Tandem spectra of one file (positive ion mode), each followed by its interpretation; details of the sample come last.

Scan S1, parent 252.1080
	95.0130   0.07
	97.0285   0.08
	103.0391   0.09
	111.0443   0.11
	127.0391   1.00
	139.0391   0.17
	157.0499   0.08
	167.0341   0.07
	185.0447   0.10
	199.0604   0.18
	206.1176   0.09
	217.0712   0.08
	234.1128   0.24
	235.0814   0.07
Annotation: Likely formula C9H14O7 ([M+NH4]+, ion C9H18NO7+). Confidence 0.96. Observed at 62 s.
Peak formulas, by exact mass: m/z 95.0130 C5H3O2+; m/z 97.0285 C5H5O2+; m/z 103.0391 C4H7O3+; m/z 111.0443 C6H7O2+; m/z 127.0391 C6H7O3+; m/z 139.0391 C7H7O3+; m/z 157.0499 C7H9O4+ (C2H9NO3 lost); m/z 167.0341 C8H7O4+ (CH11NO3 lost); m/z 185.0447 C8H9O5+ (CH9NO2 lost); m/z 199.0604 C9H11O5+ (2 H2O + NH3 lost); m/z 217.0712 C9H13O6+ (H2O + NH3 lost); m/z 235.0814 C9H15O7+ (NH3 lost)

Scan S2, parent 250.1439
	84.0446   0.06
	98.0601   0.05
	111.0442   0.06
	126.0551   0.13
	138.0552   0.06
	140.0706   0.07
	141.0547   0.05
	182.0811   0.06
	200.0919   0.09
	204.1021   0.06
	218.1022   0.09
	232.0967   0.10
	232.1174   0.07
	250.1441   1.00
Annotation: The ion is C14H20NO3+. Confidence 1.00. Observed at 68 s.
Peak formulas, by exact mass: m/z 84.0446 C4H6NO+; m/z 98.0601 C5H8NO+; m/z 111.0442 C6H7O2+; m/z 126.0551 C6H8NO2+; m/z 138.0552 C7H8NO2+; m/z 140.0706 C7H10NO2+; m/z 141.0547 C7H9O3+; m/z 182.0811 C9H12NO3+ (C5H8 lost); m/z 204.1021 C12H14NO2+ (C2H6O lost); m/z 250.1441 C14H20NO3+ precursor

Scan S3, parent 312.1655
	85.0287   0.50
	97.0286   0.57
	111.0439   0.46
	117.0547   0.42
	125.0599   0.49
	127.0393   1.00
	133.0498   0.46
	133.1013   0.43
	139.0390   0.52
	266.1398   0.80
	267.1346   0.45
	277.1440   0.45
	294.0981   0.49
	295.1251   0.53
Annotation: The ion is C12H26NO8+. This ion alone may not settle the call. Confidence 0.91. Observed at 50 s.
Peak formulas, by exact mass: m/z 85.0287 C4H5O2+; m/z 97.0286 C5H5O2+; m/z 111.0439 C6H7O2+; m/z 117.0547 C5H9O3+; m/z 125.0599 C7H9O2+; m/z 127.0393 C6H7O3+; m/z 133.0498 C5H9O4+; m/z 133.1013 C10H13+; m/z 139.0390 C7H7O3+

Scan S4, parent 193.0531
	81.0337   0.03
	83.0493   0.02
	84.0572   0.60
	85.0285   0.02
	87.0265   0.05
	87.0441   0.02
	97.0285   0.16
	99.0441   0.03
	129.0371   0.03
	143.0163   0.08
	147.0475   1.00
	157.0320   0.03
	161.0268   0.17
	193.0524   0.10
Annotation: Likely formula C7H12O4S ([M+H]+, ion C7H13O4S+). Confidence 0.94. Observed at 61 s.
Peak formulas, by exact mass: m/z 87.0265 C4H7S+; m/z 97.0285 C5H5O2+ (C2H8O2S lost); m/z 143.0163 C6H7O2S+ (CH6O2 lost); m/z 147.0475 C6H11O2S+ (CH2O2 lost); m/z 161.0268 C6H9O3S+ (CH4O lost); m/z 193.0524 C7H13O4S+ precursor

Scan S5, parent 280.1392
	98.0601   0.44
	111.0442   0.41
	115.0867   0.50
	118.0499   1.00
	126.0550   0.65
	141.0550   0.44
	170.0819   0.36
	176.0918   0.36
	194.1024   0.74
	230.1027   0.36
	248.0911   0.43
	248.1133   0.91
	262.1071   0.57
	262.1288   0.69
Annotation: Likely formula C11H21NO7 ([M+H]+, ion C11H22NO7+). Confidence 0.87. Observed at 60 s.
Peak formulas, by exact mass: m/z 98.0601 C5H8NO+; m/z 111.0442 C6H7O2+; m/z 118.0499 C4H8NO3+; m/z 126.0550 C6H8NO2+; m/z 141.0550 C7H9O3+; m/z 170.0819 C8H12NO3+; m/z 176.0918 C7H14NO4+; m/z 194.1024 C7H16NO5+ (C4H6O2 lost); m/z 230.1027 C10H16NO5+ (CH6O2 lost); m/z 248.1133 C10H18NO6+ (CH4O lost); m/z 262.1288 C11H20NO6+ (H2O lost)

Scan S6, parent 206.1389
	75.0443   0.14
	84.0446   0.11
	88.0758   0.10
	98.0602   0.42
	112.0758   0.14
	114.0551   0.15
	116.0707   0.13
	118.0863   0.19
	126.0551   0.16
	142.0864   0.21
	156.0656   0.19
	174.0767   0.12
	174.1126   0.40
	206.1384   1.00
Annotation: The ion is C9H20NO4+. Confidence 0.94. Observed at 58 s.
Peak formulas, by exact mass: m/z 75.0443 C3H7O2+; m/z 84.0446 C4H6NO+; m/z 88.0758 C4H10NO+; m/z 98.0602 C5H8NO+; m/z 112.0758 C6H10NO+ (C3H10O3 lost); m/z 116.0707 C5H10NO2+ (C4H10O2 lost); m/z 118.0863 C5H12NO2+ (C4H8O2 lost); m/z 126.0551 C6H8NO2+ (C3H12O2 lost); m/z 142.0864 C7H12NO2+ (C2H8O2 lost); m/z 174.1126 C8H16NO3+ (CH4O lost); m/z 206.1384 C9H20NO4+ precursor

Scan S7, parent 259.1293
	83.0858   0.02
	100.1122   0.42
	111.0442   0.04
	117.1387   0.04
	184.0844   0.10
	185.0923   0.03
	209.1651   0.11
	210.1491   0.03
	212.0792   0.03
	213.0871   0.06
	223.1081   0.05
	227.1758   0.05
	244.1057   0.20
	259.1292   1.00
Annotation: Likely formula C11H18N2O5 ([M+H]+, ion C11H19N2O5+). Confidence 1.00. Observed at 55 s.
Peak formulas, by exact mass: m/z 100.1122 C6H14N+; m/z 111.0442 C6H7O2+; m/z 184.0844 C8H12N2O3+•; m/z 185.0923 C8H13N2O3+ (C3H6O2 lost); m/z 213.0871 C9H13N2O4+ (C2H6O lost); m/z 223.1081 C11H15N2O3+ (2 H2O lost); m/z 244.1057 C10H16N2O5+•; m/z 259.1292 C11H19N2O5+ precursor
Candidates for C11H18N2O5 [M+H]+, with the chance of each: COC1=C(NC=C(O)CO)CC(O)(CO)CC1=N (in silico) (7%); aplysiapalythine C, CN=C1CC(O)(CO)CC(NCC(=O)O)=C1OC (4%); something else (89%)

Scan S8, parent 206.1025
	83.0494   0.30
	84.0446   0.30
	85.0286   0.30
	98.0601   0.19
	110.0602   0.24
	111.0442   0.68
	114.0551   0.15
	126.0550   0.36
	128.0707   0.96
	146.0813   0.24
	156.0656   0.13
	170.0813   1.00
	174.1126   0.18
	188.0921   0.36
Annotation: Likely formula C8H15NO5 ([M+H]+, ion C8H16NO5+). Confidence 0.95. Observed at 50 s.
Peak formulas, by exact mass: m/z 83.0494 C5H7O+; m/z 84.0446 C4H6NO+; m/z 85.0286 C4H5O2+; m/z 98.0601 C5H8NO+; m/z 110.0602 C6H8NO+ (C2H8O4 lost); m/z 111.0442 C6H7O2+ (C2H9NO3 lost); m/z 114.0551 C5H8NO2+ (C3H8O3 lost); m/z 126.0550 C6H8NO2+ (C2H8O3 lost); m/z 128.0707 C6H10NO2+ (C2H6O3 lost); m/z 146.0813 C6H12NO3+ (C2H4O2 lost); m/z 156.0656 C7H10NO3+ (CH6O2 lost); m/z 170.0813 C8H12NO3+ (2 H2O lost); m/z 188.0921 C8H14NO4+ (H2O lost)

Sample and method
Source given for the study: Ocean Environmental Samples
Instrument: Q Exactive
Method: Q Exactive
Dataset: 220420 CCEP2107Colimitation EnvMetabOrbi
Tags: Ocean
